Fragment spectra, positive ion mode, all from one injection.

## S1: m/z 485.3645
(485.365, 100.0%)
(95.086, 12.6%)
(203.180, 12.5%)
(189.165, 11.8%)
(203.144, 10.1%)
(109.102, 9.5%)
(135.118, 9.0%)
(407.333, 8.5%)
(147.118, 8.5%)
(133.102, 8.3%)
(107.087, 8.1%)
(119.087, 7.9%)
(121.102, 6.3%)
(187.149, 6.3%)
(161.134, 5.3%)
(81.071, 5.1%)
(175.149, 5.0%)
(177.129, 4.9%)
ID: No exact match. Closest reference: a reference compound, CC(=O)OC(C)(C)C1CCC(C)(C2CCC3(C)C2CCC2C4(C)CCC(=O)C(C)(C)C4CCC23C)O1 ([M+H]+ 501.3938), shifted by -16.0313 (-CH4). So [M+H]+ of C31H48O4. The formula is firmer than the structure. tR 6.1 min.
Peak assignments: 81.071 = C6H9+; 95.086 = C7H11+; 107.087 = C8H11+; 109.102 = C8H13+; 119.087 = C9H11+; 161.134 = C12H17+; 175.149 = C13H19+; 177.129 = C12H17O+; 187.149 = C14H19+; 189.165 = C14H21+; 203.144 = C14H19O+; 203.180 = C15H23+; 407.333 = C29H43O+ (loss of C2H6O3); 485.365 = precursor

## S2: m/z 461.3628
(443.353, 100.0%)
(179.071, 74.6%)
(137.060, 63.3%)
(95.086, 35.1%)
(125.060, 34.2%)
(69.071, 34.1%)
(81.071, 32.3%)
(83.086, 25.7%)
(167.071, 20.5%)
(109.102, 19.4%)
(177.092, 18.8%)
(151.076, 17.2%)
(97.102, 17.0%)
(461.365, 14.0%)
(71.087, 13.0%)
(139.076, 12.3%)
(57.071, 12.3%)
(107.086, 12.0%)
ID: Ion formula C29H49O4+; adduct and structure open. Class: Prenol lipids. tR 6.0 min.
Peak assignments: 57.071 = C4H9+; 69.071 = C5H9+; 71.087 = C5H11+; 81.071 = C6H9+; 83.086 = C6H11+; 95.086 = C7H11+; 97.102 = C7H13+; 107.086 = C8H11+; 109.102 = C8H13+; 125.060 = C7H9O2+; 137.060 = C8H9O2+; 139.076 = C8H11O2+; 151.076 = C9H11O2+; 167.071 = C9H11O3+; 177.092 = C11H13O2+; 179.071 = C10H11O3+; 443.353 = C29H47O3+ (loss of H2O); 461.365 = precursor

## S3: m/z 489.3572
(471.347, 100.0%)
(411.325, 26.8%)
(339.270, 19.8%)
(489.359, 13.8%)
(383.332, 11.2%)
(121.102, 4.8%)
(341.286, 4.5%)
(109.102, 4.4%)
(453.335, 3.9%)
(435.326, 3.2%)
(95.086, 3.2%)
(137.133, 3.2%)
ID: Ion formula C30H49O5+; adduct and structure open. tR 6.2 min.
Peak assignments: 109.102 = C8H13+; 339.270 = C24H35O+ (loss of C6H14O4); 341.286 = C24H37O+ (loss of C6H12O4); 383.332 = C27H43O+ (loss of C3H6O4); 411.325 = C28H43O2+ (loss of C2H6O3); 471.347 = C30H47O4+ (loss of H2O); 489.359 = precursor

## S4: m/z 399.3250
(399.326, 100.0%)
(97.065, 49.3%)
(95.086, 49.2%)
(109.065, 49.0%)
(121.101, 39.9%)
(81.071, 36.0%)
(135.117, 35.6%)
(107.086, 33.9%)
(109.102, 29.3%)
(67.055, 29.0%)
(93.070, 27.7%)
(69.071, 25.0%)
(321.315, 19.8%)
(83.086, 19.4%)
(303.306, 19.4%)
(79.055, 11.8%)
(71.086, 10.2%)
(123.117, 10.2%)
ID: Ion formula C27H43O2+; adduct and structure open. tR 6.1 min.
Peak assignments: 67.055 = C5H7+; 69.071 = C5H9+; 71.086 = C5H11+; 79.055 = C6H7+; 81.071 = C6H9+; 83.086 = C6H11+; 93.070 = C7H9+; 95.086 = C7H11+; 97.065 = C6H9O+; 107.086 = C8H11+; 109.065 = C7H9O+; 109.102 = C8H13+; 123.117 = C9H15+; 303.306 = C22H39+ (loss of C5H4O2); 399.326 = precursor

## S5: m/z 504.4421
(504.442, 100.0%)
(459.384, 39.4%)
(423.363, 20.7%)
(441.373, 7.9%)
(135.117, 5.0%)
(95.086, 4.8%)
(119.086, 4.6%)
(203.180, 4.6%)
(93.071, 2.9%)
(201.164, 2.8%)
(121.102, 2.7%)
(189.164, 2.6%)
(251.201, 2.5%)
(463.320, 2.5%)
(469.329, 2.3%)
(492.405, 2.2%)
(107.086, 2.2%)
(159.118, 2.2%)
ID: Ion formula C32H58NO3+; adduct and structure open. tR 5.4 min.
Peak assignments: 93.071 = C7H9+; 95.086 = C7H11+; 107.086 = C8H11+; 119.086 = C9H11+; 159.118 = C12H15+; 189.164 = C14H21+; 201.164 = C15H21+; 203.180 = C15H23+; 251.201 = C16H27O2+; 423.363 = C30H47O+ (loss of C2H11NO2); 441.373 = C30H49O2+ (loss of C2H9NO); 459.384 = C30H51O3+ (loss of C2H7N); 504.442 = precursor

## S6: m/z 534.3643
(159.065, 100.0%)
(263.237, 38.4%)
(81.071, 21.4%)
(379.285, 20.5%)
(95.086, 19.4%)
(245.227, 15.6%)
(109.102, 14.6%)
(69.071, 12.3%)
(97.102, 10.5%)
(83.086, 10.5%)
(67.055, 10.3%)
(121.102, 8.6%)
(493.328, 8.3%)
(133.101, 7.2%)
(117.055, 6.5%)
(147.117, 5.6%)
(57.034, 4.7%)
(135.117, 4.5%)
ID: C27H52NO9+; most likely C27H48O9 as [M+NH4]+. No structure assigned. tR 5.7 min.
Peak assignments: 57.034 = C3H5O+; 67.055 = C5H7+; 69.071 = C5H9+; 81.071 = C6H9+; 83.086 = C6H11+; 95.086 = C7H11+; 97.102 = C7H13+; 109.102 = C8H13+; 117.055 = C5H9O3+; 159.065 = C7H11O4+; 245.227 = C18H29+; 263.237 = C18H31O+

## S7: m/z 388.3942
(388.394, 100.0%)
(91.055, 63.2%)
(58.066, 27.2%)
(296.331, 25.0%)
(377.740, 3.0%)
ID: Ion formula C27H50N+; adduct and structure open. Class: Benzene and substituted derivatives. tR 5.6 min.
Peak assignments: 58.066 = C3H8N+; 91.055 = C7H7+; 296.331 = C20H42N+ (loss of C7H8); 388.394 = precursor

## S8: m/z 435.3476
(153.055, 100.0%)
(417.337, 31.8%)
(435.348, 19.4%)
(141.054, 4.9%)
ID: Ion formula C27H47O4+; adduct and structure open. tR 5.9 min.
Peak assignments: 141.054 = C7H9O3+; 153.055 = C8H9O3+; 417.337 = C27H45O3+ (loss of H2O); 435.348 = precursor

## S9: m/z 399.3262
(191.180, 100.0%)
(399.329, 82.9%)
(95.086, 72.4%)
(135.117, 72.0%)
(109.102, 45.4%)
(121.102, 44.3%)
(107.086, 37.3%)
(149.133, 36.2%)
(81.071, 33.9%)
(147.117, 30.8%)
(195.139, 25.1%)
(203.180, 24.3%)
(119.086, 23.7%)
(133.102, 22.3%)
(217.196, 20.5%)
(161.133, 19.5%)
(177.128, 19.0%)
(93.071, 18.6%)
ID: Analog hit: Obeticholic acid | CCC1C(O)C2C3CCC(C(C)CCC(=O)O)C3(C)CCC2C2(C)CCC(O)CC12 | [M+H-2H2O]+ | delta +14.0157 | +CH2. Ion formula C27H43O2+. Likely change: one more CH2 (methylated form or homolog). tR 5.2 min.
Peak assignments: 81.071 = C6H9+; 93.071 = C7H9+; 95.086 = C7H11+; 107.086 = C8H11+; 109.102 = C8H13+; 119.086 = C9H11+; 149.133 = C11H17+; 161.133 = C12H17+; 177.128 = C12H17O+; 191.180 = C14H23+; 195.139 = C12H19O2+; 203.180 = C15H23+ (loss of C12H20O2); 217.196 = C16H25+ (loss of C11H18O2); 399.329 = precursor

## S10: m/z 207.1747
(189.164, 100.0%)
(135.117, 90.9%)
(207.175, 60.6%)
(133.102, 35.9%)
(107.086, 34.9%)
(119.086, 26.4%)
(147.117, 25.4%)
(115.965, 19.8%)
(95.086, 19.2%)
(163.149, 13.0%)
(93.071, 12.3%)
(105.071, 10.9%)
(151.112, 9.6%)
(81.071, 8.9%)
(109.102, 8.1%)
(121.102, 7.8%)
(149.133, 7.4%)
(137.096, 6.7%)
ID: Ion formula C14H23O+; adduct and structure open. tR 5.4 min.
Peak assignments: 81.071 = C6H9+ (loss of C8H14O); 93.071 = C7H9+ (loss of C7H14O); 95.086 = C7H11+ (loss of C7H12O); 105.071 = C8H9+ (loss of C6H14O); 107.086 = C8H11+ (loss of C6H12O); 109.102 = C8H13+ (loss of C6H10O); 119.086 = C9H11+ (loss of C5H12O); 137.096 = C9H13O+ (loss of C5H10); 149.133 = C11H17+ (loss of C3H6O); 151.112 = C10H15O+ (loss of C4H8); 163.149 = C12H19+ (loss of C2H4O); 189.164 = C14H21+ (loss of H2O); 207.175 = precursor

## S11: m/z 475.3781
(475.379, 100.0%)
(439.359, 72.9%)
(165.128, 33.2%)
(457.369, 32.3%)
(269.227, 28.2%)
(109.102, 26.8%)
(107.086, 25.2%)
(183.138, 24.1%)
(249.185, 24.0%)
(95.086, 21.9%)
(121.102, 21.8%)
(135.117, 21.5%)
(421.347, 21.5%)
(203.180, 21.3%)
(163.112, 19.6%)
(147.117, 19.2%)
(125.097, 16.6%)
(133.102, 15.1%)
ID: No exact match. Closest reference: Panaxadiol, CC1(C)CCCC(C)(C2CCC3(C)C2C(O)CC2C4(C)CCC(O)C(C)(C)C4CCC23C)O1 ([M+H]+ 461.3989), shifted by +13.9793 (+O -H2). So [M+H]+ of C30H50O4. The scaffold is a hypothesis. tR 5.3 min.
Peak assignments: 95.086 = C7H11+; 107.086 = C8H11+; 109.102 = C8H13+; 163.112 = C11H15O+; 203.180 = C15H23+; 249.185 = C16H25O2+; 421.347 = C30H45O+ (loss of 3 H2O); 439.359 = C30H47O2+ (loss of 2 H2O); 457.369 = C30H49O3+ (loss of H2O); 475.379 = precursor

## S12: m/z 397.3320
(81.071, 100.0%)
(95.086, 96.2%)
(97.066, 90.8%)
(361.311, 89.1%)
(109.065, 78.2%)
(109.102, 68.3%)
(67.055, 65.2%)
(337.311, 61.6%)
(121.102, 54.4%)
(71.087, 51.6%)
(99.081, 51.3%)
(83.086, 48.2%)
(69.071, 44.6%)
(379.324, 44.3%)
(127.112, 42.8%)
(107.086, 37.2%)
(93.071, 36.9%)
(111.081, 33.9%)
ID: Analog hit: FA 22:1 | [M+H]+ | delta +58.0055 | +C2H2O2. Likely C24H44O4, observed as [M+H]+. The link is tentative. tR 5.8 min.
Peak assignments: 67.055 = C5H7+; 69.071 = C5H9+; 71.087 = C5H11+; 81.071 = C6H9+; 83.086 = C6H11+; 93.071 = C7H9+; 95.086 = C7H11+; 97.066 = C6H9O+; 99.081 = C6H11O+; 107.086 = C8H11+; 109.102 = C8H13+; 111.081 = C7H11O+; 127.112 = C8H15O+; 361.311 = C24H41O2+ (loss of 2 H2O); 379.324 = C24H43O3+ (loss of H2O)

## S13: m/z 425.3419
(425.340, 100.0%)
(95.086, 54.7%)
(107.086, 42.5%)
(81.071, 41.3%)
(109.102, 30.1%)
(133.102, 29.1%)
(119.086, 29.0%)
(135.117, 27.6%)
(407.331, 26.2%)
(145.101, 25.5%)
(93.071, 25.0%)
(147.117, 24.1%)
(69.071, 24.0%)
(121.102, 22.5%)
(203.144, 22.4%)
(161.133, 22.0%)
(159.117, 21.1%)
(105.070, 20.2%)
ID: Level 3: related to the [M+H-H2O]+ ion of Trametenolic acid, CC(C)=CCCC(C(=O)O)C1CCC2(C)C3=C(CCC12C)C1(C)CCC(O)C(C)(C)C1CC3, with -CH2 (-14.0157 Da). Ion formula C29H45O2+. Treat the relationship as a lead only. tR 5.7 min.
Peak assignments: 69.071 = C5H9+; 81.071 = C6H9+; 93.071 = C7H9+; 95.086 = C7H11+; 105.070 = C8H9+; 107.086 = C8H11+; 109.102 = C8H13+; 119.086 = C9H11+; 159.117 = C12H15+; 161.133 = C12H17+; 425.340 = precursor

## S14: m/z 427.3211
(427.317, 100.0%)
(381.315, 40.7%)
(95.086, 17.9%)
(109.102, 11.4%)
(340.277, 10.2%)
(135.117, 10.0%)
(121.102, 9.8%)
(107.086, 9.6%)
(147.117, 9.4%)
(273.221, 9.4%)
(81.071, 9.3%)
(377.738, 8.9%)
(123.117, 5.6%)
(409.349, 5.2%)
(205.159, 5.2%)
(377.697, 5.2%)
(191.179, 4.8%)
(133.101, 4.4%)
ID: Not annotated. tR 5.9 min.

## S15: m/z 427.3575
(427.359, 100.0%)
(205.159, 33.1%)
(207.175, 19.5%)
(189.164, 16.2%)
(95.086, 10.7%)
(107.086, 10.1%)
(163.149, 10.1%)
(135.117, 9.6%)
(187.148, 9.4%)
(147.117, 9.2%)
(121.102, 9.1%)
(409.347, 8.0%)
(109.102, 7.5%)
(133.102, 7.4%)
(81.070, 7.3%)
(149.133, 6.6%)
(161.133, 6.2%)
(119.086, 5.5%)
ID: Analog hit: Protopanaxadiol | CC(C)=CCCC(C)(O)C1CCC2(C)C1C(O)CC1C3(C)CCC(O)C(C)(C)C3CCC12C | [M+H-H2O]+ | delta -16.0313 | -CH4. That gives C29H47O2+. Treat the relationship as a lead only. tR 5.3 min.
Peak assignments: 81.070 = C6H9+; 95.086 = C7H11+; 107.086 = C8H11+; 109.102 = C8H13+; 119.086 = C9H11+; 149.133 = C11H17+; 161.133 = C12H17+; 163.149 = C12H19+; 187.148 = C14H19+; 189.164 = C14H21+; 205.159 = C14H21O+; 207.175 = C14H23O+; 409.347 = C29H45O+ (loss of H2O); 427.359 = precursor

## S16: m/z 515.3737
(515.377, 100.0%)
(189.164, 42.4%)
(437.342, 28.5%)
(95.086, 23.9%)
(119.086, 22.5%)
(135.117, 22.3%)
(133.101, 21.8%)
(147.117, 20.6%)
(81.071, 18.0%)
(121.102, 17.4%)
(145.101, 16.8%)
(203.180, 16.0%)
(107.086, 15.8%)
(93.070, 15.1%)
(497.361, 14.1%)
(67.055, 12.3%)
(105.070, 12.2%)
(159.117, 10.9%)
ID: Ion formula C32H51O5+; adduct and structure open. Class: Prenol lipids. tR 5.8 min.
Peak assignments: 67.055 = C5H7+; 81.071 = C6H9+; 93.070 = C7H9+; 95.086 = C7H11+; 105.070 = C8H9+; 107.086 = C8H11+; 119.086 = C9H11+; 159.117 = C12H15+; 189.164 = C14H21+; 203.180 = C15H23+; 437.342 = C30H45O2+ (loss of C2H6O3); 497.361 = C32H49O4+ (loss of H2O); 515.377 = precursor

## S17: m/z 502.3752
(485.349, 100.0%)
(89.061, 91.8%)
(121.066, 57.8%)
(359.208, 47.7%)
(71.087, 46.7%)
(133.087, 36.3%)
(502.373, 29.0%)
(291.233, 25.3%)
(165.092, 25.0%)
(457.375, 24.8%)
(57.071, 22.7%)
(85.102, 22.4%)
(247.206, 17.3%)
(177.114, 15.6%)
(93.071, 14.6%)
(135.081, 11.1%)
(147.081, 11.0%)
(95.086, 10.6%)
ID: Ion formula C27H52NO7+; adduct and structure open. Class: Benzene and substituted derivatives. tR 5.3 min.
Peak assignments: 57.071 = C4H9+; 71.087 = C5H11+; 85.102 = C6H13+; 93.071 = C7H9+; 95.086 = C7H11+; 121.066 = C8H9O+; 135.081 = C9H11O+; 147.081 = C10H11O+; 165.092 = C10H13O2+; 247.206 = C17H27O+; 359.208 = C18H31O7+ (loss of C9H21N); 485.349 = C27H49O7+ (loss of NH3); 502.373 = precursor

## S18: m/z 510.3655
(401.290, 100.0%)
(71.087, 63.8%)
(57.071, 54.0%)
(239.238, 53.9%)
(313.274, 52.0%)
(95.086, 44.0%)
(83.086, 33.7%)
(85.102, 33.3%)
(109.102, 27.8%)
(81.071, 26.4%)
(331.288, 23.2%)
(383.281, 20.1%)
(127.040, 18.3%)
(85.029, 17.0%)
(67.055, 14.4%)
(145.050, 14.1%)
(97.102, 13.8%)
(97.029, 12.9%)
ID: Ion formula C25H52NO9+; adduct and structure open. tR 5.3 min.
Peak assignments: 57.071 = C4H9+; 67.055 = C5H7+; 71.087 = C5H11+; 81.071 = C6H9+; 83.086 = C6H11+; 85.029 = C4H5O2+; 85.102 = C6H13+; 95.086 = C7H11+; 97.029 = C5H5O2+; 97.102 = C7H13+; 109.102 = C8H13+; 127.040 = C6H7O3+; 145.050 = C6H9O4+; 239.238 = C16H31O+; 313.274 = C19H37O3+ (loss of C6H15NO6); 331.288 = C22H37NO+•; 383.281 = C22H39O5+ (loss of C3H13NO4); 401.290 = C22H41O6+ (loss of C3H11NO3)

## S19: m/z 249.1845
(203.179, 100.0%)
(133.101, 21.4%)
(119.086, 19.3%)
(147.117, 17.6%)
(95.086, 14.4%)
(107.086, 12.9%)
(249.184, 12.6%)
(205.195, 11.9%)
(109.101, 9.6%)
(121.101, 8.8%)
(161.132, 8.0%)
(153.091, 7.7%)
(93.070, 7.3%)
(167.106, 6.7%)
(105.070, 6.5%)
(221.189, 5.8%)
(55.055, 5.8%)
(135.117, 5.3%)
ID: Ion formula C16H25O2+; adduct and structure open. tR 5.7 min.
Peak assignments: 55.055 = C4H7+ (loss of C12H18O2); 93.070 = C7H9+ (loss of C9H16O2); 95.086 = C7H11+ (loss of C9H14O2); 105.070 = C8H9+ (loss of C8H16O2); 107.086 = C8H11+ (loss of C8H14O2); 109.101 = C8H13+ (loss of C8H12O2); 119.086 = C9H11+ (loss of C7H14O2); 153.091 = C9H13O2+ (loss of C7H12); 161.132 = C12H17+ (loss of C4H8O2); 167.106 = C10H15O2+ (loss of C6H10); 203.179 = C15H23+ (loss of CH2O2); 205.195 = C15H25+ (loss of CO2); 221.189 = C15H25O+ (loss of CO); 249.184 = precursor

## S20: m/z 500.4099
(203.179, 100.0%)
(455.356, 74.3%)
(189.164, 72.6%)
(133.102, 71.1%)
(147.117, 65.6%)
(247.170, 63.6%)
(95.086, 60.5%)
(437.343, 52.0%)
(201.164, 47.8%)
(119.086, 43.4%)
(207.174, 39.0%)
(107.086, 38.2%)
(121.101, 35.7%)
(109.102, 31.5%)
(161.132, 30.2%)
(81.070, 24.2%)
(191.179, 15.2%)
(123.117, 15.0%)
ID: Ion formula C32H54NO3+; adduct and structure open. tR 5.5 min.
Peak assignments: 81.070 = C6H9+; 95.086 = C7H11+; 107.086 = C8H11+; 109.102 = C8H13+; 119.086 = C9H11+; 123.117 = C9H15+; 161.132 = C12H17+; 189.164 = C14H21+; 191.179 = C14H23+; 201.164 = C15H21+; 203.179 = C15H23+; 207.174 = C14H23O+; 247.170 = C16H23O2+; 437.343 = C30H45O2+ (loss of C2H9NO); 455.356 = C30H47O3+ (loss of C2H7N)

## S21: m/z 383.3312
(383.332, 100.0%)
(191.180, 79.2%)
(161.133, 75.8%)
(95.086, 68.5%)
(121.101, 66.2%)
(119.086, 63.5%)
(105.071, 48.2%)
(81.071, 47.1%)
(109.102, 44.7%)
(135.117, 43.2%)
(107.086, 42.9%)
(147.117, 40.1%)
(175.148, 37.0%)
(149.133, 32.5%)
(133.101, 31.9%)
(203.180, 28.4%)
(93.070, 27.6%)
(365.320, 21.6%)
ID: Ion formula C27H43O+; adduct and structure open. Class: Steroids and steroid derivatives. tR 6.2 min.
Peak assignments: 81.071 = C6H9+; 93.070 = C7H9+; 95.086 = C7H11+; 105.071 = C8H9+; 107.086 = C8H11+; 109.102 = C8H13+; 119.086 = C9H11+; 149.133 = C11H17+; 161.133 = C12H17+; 175.148 = C13H19+; 191.180 = C14H23+ (loss of C13H20O); 203.180 = C15H23+ (loss of C12H20O); 365.320 = C27H41+ (loss of H2O); 383.332 = precursor

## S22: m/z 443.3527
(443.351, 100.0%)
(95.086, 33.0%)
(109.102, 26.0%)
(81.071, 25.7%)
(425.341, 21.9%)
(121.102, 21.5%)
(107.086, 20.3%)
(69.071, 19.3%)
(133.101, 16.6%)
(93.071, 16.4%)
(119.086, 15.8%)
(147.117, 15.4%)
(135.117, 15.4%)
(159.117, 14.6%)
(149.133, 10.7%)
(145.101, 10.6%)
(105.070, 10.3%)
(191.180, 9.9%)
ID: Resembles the [M+H-2H2O]+ spectrum of Protopanaxatriol (CC(C)=CCCC(C)(O)C1CCC2(C)C1C(O)CC1C3(C)CCC(O)C(C)(C)C3C(O)CC12C, m/z 441.3727); the precursor differs by +O -CH2. That gives C29H47O3+. The link is tentative. tR 5.6 min.
Peak assignments: 69.071 = C5H9+; 81.071 = C6H9+; 93.071 = C7H9+; 95.086 = C7H11+; 105.070 = C8H9+; 107.086 = C8H11+; 109.102 = C8H13+; 119.086 = C9H11+; 149.133 = C11H17+; 159.117 = C12H15+; 191.180 = C14H23+; 425.341 = C29H45O2+ (loss of H2O); 443.351 = precursor

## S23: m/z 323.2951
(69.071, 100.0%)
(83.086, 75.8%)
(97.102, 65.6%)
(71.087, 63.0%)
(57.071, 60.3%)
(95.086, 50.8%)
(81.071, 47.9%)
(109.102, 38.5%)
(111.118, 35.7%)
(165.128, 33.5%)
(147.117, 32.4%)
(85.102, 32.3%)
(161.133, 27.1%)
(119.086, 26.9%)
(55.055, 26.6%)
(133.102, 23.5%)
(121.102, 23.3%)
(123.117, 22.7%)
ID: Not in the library, but it fragments like FA 18:2 offset by +42.0470 = +C3H6. Likely C21H38O2, observed as [M+H]+. Reads as C3H6 more (longer chain). Treat the relationship as a lead only. tR 5.2 min.
Peak assignments: 57.071 = C4H9+; 69.071 = C5H9+; 71.087 = C5H11+; 81.071 = C6H9+; 83.086 = C6H11+; 85.102 = C6H13+; 95.086 = C7H11+; 97.102 = C7H13+; 109.102 = C8H13+; 111.118 = C8H15+; 119.086 = C9H11+; 123.117 = C9H15+; 161.133 = C12H17+ (loss of C9H22O2); 165.128 = C11H17O+ (loss of C10H22O)

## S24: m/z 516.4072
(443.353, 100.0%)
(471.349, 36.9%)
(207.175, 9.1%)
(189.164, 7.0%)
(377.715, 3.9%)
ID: Ion formula C32H54NO4+; adduct and structure open. tR 5.3 min.
Peak assignments: 189.164 = C14H21+; 207.175 = C14H23O+; 443.353 = C29H47O3+ (loss of C3H7NO); 471.349 = C30H47O4+ (loss of C2H7N)

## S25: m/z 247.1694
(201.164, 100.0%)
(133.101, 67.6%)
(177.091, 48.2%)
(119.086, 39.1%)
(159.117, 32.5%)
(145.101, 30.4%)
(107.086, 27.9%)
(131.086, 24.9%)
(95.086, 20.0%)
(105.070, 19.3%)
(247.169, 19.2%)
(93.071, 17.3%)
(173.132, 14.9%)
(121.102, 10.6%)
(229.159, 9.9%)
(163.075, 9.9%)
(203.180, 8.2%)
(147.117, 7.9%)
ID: Ion formula C16H23O2+; adduct and structure open. tR 5.4 min.
Peak assignments: 93.071 = C7H9+ (loss of C9H14O2); 95.086 = C7H11+ (loss of C9H12O2); 105.070 = C8H9+ (loss of C8H14O2); 107.086 = C8H11+ (loss of C8H12O2); 119.086 = C9H11+ (loss of C7H12O2); 131.086 = C10H11+ (loss of C6H12O2); 159.117 = C12H15+ (loss of C4H8O2); 163.075 = C10H11O2+ (loss of C6H12); 173.132 = C13H17+ (loss of C3H6O2); 177.091 = C11H13O2+ (loss of C5H10); 201.164 = C15H21+ (loss of CH2O2); 203.180 = C15H23+ (loss of CO2); 229.159 = C16H21O+ (loss of H2O); 247.169 = precursor

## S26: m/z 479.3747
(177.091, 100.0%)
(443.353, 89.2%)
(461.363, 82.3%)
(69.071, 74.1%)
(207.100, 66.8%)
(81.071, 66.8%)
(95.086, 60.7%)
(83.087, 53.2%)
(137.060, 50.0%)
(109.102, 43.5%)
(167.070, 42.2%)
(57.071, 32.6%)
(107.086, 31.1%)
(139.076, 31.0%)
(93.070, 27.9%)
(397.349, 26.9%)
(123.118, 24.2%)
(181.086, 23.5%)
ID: Ion formula C29H51O5+; adduct and structure open. Class: Prenol lipids. tR 6.2 min.
Peak assignments: 57.071 = C4H9+; 69.071 = C5H9+; 81.071 = C6H9+; 83.087 = C6H11+; 93.070 = C7H9+; 95.086 = C7H11+; 107.086 = C8H11+; 109.102 = C8H13+; 123.118 = C9H15+; 137.060 = C8H9O2+; 139.076 = C8H11O2+; 167.070 = C9H11O3+; 177.091 = C11H13O2+; 181.086 = C10H13O3+; 397.349 = C28H45O+ (loss of CH6O4); 443.353 = C29H47O3+ (loss of 2 H2O); 461.363 = C29H49O4+ (loss of H2O)

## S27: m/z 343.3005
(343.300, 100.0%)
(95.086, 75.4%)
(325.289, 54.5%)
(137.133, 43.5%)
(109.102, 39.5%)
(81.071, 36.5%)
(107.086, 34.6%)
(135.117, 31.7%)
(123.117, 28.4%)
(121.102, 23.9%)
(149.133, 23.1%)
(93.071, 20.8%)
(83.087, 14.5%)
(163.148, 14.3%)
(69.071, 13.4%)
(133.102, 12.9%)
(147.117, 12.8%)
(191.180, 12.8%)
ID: Ion formula C24H39O+; adduct and structure open. Class: Steroids and steroid derivatives. tR 5.4 min.
Peak assignments: 69.071 = C5H9+; 81.071 = C6H9+; 83.087 = C6H11+; 93.071 = C7H9+; 95.086 = C7H11+; 107.086 = C8H11+; 109.102 = C8H13+; 123.117 = C9H15+; 137.133 = C10H17+; 149.133 = C11H17+ (loss of C13H22O); 163.148 = C12H19+ (loss of C12H20O); 191.180 = C14H23+ (loss of C10H16O); 325.289 = C24H37+ (loss of H2O); 343.300 = precursor

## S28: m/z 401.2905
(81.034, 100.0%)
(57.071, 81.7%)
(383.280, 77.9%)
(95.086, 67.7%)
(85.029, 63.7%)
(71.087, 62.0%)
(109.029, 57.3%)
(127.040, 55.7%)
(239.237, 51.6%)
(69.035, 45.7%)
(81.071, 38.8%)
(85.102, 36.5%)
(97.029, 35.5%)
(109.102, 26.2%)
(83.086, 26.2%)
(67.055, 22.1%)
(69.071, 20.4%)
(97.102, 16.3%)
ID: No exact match. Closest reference: Ascorbyl palmitate, CCCCCCCCCCCCCCCC(=O)OCC(O)C1OC(=O)C(O)=C1O ([M+H]+ 415.2690), shifted by -13.9793 (+H2 -O). Ion C22H41O6+, neutral C22H40O6. Probably a carbonyl reduced to CH2; the site is not known. The formula is firmer than the structure. tR 5.4 min.
Peak assignments: 57.071 = C4H9+; 67.055 = C5H7+; 69.035 = C4H5O+; 69.071 = C5H9+; 71.087 = C5H11+; 81.034 = C5H5O+; 81.071 = C6H9+; 83.086 = C6H11+; 85.029 = C4H5O2+; 85.102 = C6H13+; 95.086 = C7H11+; 97.029 = C5H5O2+; 97.102 = C7H13+; 109.102 = C8H13+; 127.040 = C6H7O3+; 239.237 = C16H31O+ (loss of C6H10O5)

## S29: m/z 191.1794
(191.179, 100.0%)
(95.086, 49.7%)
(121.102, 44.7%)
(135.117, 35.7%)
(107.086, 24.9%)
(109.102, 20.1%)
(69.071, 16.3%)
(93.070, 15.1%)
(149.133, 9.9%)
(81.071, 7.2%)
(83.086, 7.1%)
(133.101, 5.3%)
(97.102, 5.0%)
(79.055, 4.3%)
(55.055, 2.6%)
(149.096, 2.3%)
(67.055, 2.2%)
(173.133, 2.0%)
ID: Ion formula C14H23+; adduct and structure open. tR 5.8 min.
Peak assignments: 55.055 = C4H7+ (loss of C10H16); 67.055 = C5H7+ (loss of C9H16); 69.071 = C5H9+ (loss of C9H14); 79.055 = C6H7+ (loss of C8H16); 81.071 = C6H9+ (loss of C8H14); 83.086 = C6H11+ (loss of C8H12); 93.070 = C7H9+ (loss of C7H14); 95.086 = C7H11+ (loss of C7H12); 97.102 = C7H13+ (loss of C7H10); 107.086 = C8H11+ (loss of C6H12); 109.102 = C8H13+ (loss of C6H10); 149.133 = C11H17+ (loss of C3H6); 191.179 = precursor

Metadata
Species: Cerbera manghas
Acquired on: Q Exactive
Sample metadata: material: leaves; method: Q Exactive, reverse phase C18, ESI positive; extract: ethyl acetate (100%)
Dataset: sdiv ecometabolomics toydataset
Repository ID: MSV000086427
